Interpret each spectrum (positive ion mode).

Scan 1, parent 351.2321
{"peaks": [[351.2319,100,"C24H31O2+ precursor"],[305.2257,29,"C23H29+"],[333.2213,16,"C24H29O+"],[159.1168,15,"C12H15+"],[199.1485,9,"C15H19+"],[306.2287,9],[243.1376,9,"C16H19O2+"],[211.1482,9,"C16H19+"],[223.1483,8,"C17H19+"],[209.1327,8,"C16H17+"],[95.0855,8,"C7H11+"],[197.1327,8,"C15H17+"],[157.1012,7,"C12H13+"],[195.1170,7,"C15H15+"],[145.1013,7,"C11H13+"],[183.1198,6],[81.0700,6,"C6H9+"],[93.0699,5,"C7H9+"]]}
Result: Composition C24H31O2+; not identified further. Likely class: Steroids and steroid derivatives. May be an in-source fragment. Retention time: 3.8 min.

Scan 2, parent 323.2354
{"peaks": [[323.2364,100,"C23H31O+ precursor"],[213.1639,32,"C16H21+"],[145.1013,17,"C11H13+"],[87.0441,12],[199.1485,12,"C15H19+"],[107.0856,12,"C8H11+"],[159.1168,9,"C12H15+"],[95.0855,8,"C7H11+"],[214.1716,7],[93.0698,7,"C7H9+"],[147.1170,5,"C11H15+"],[305.2270,5,"C23H29+"],[119.0856,5,"C9H11+"],[157.1012,5,"C12H13+"],[171.1168,5,"C13H15+"],[229.1587,4,"C16H21O+"],[133.1014,4,"C10H13+"],[197.1327,4,"C15H17+"]]}
Result: Composition C23H31O+; not identified further. Retention time: 3.9 min.

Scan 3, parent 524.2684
{"peaks": [[524.2681,100,"C27H42NO7S+ precursor"],[506.2576,61,"C27H40NO6S+"],[488.2467,37,"C27H38NO5S+"],[211.0662,23],[507.2595,21],[489.2495,16],[470.2354,14,"C27H36NO4S+"],[95.0865,14,"C7H11+"],[212.0734,13,"C10H14NO2S+"],[121.1014,13,"C9H13+"],[81.0700,12,"C6H9+"],[107.0855,12,"C8H11+"],[109.1013,11,"C8H13+"],[442.2405,11,"C26H36NO3S+"],[164.0551,11,"C5H10NO5+"],[135.1169,10,"C10H15+"],[166.0710,9,"C5H12NO5+"],[444.2663,9]]}
Result: Composition C27H42NO7S+; not identified further. Retention time: 4.0 min.

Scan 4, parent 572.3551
{"peaks": [[182.0813,100,"C9H12NO3+"],[136.0759,60,"C8H10NO+"],[337.2524,52,"C24H33O+"],[518.3271,43,"C33H44NO4+"],[165.0549,42,"C9H9O3+"],[319.2417,27,"C24H31+"],[209.1357,24],[519.3317,24,"C30H47O7+"],[338.2615,18],[213.1646,17,"C16H21+"],[81.0700,17],[199.1516,15],[227.1458,15],[95.0865,14],[159.1186,14],[107.0866,12,"C8H11+"],[109.1023,12],[86.0972,11]]}
Result: Level 3: C33H49NO7 | [M+H]+ | Tyr-CA or isomer | CC(CCC(=O)NC(Cc1ccc(O)cc1)C(=O)O)C1CCC2C3C(O)CC4CC(O)CCC4(C)C3CC(O)C12C. Retention time: 4.2 min.

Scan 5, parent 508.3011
{"peaks": [[184.0735,100,"C5H15NO4P+"],[104.1070,93,"C5H14NO+"],[86.0965,19,"C5H12N+"],[508.3047,12,"C24H47NO8P+ precursor"],[125.0000,6,"C2H6O4P+"],[60.0812,5,"C3H10N+"],[185.0772,4],[105.1103,4]]}
Result: Composition C24H47NO8P+; not identified further. Likely class: Glycerophospholipids. Retention time: 4.2 min.

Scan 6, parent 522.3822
{"peaks": [[132.1021,100,"C6H14NO2+"],[86.0965,83,"C5H12N+"],[468.3478,66,"C30H46NO3+"],[184.0735,65],[337.2518,61],[104.1070,39],[319.2415,30],[469.3507,27],[209.1329,22,"C16H17+"],[227.1434,20,"C16H19O+"],[159.1167,18,"C12H15+"],[213.1640,18,"C16H21+"],[95.0856,18,"C7H11+"],[214.1469,18],[126.0222,17],[338.2551,17],[81.0700,16,"C6H9+"],[486.3576,16,"C30H48NO4+"]]}
Result: C30H51NO6, [M+H]+: Ile/Leu-gMCA or an isomer (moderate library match). CCC(C)C(NC(=O)CCC(C)C1CCC2C3C(O)C(O)C4CC(O)CCC4(C)C3CCC12C)C(=O)O The spectrum does not separate it from Ile-CA (CCC(C)C(NC(=O)CCC(C)C1CCC2C3C(O)CC4CC(O)CCC4(C)C3CC(O)C12C)C(=O)O). Retention time: 4.6 min.

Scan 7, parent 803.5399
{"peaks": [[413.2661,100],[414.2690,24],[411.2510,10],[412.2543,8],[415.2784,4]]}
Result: Composition C48H76NaO8+; not identified further. Likely class: Steroids and steroid derivatives. Retention time: 4.7 min.

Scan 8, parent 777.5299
{"peaks": [[371.2582,100,"C24H35O3+"],[325.2522,73,"C23H33O+"],[147.1170,33,"C11H15+"],[372.2615,26],[353.2474,21,"C24H33O2+"],[326.2555,18],[389.2686,16,"C24H37O4+"],[145.1013,12,"C11H13+"],[335.2365,9,"C24H31O+"],[307.2412,9,"C23H31+"],[165.1275,6,"C11H17O+"],[161.1325,5,"C12H17+"],[354.2509,5],[199.1484,4,"C15H19+"],[213.1641,4,"C16H21+"],[211.1483,4,"C16H19+"],[148.1203,4],[390.2723,4]]}
Result: Composition C48H73O8+; not identified further. Likely class: Steroids and steroid derivatives. Retention time: 4.9 min.

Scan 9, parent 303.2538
{"peaks": [[57.0704,100,"C4H9+"],[71.0858,95,"C5H11+"],[95.0855,75,"C7H11+"],[285.2423,67,"C17H33O3+"],[85.1013,55,"C6H13+"],[109.1013,44,"C8H13+"],[81.0700,38,"C6H9+"],[69.0702,32,"C5H9+"],[211.2058,31,"C14H27O+"],[180.1047,24],[67.0546,23,"C5H7+"],[123.1170,22,"C9H15+"],[97.1013,19,"C7H13+"],[83.0856,19,"C6H11+"],[111.1169,16,"C8H15+"],[286.2467,13],[57.0340,12,"C3H5O+"],[55.0551,11,"C4H7+"]]}
Result: C17H34O4, seen as [M+H]+: MG 14:0. The spectrum gives chain length, not branching or attachment site. Compound class: monoacylglycerol. Retention time: 5.0 min.

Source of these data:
Source: Mus musculus
MS platform: Q-Exactive
Preparation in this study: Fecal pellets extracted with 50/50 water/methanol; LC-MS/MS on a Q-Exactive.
Run details: setting: On counter; dose: 8 weeks; medium: high-fat diet; cage: 4; extract: 50/50 water/methanol; time: collection 17; latitude and longitude as deposited: 32.84 N, 117.26 W; genotype: LDLR knockout; treatment: room air control; material: feces
Title: Mouse Fecal Metabolites
Tags: Mouse, Fecal, Feces
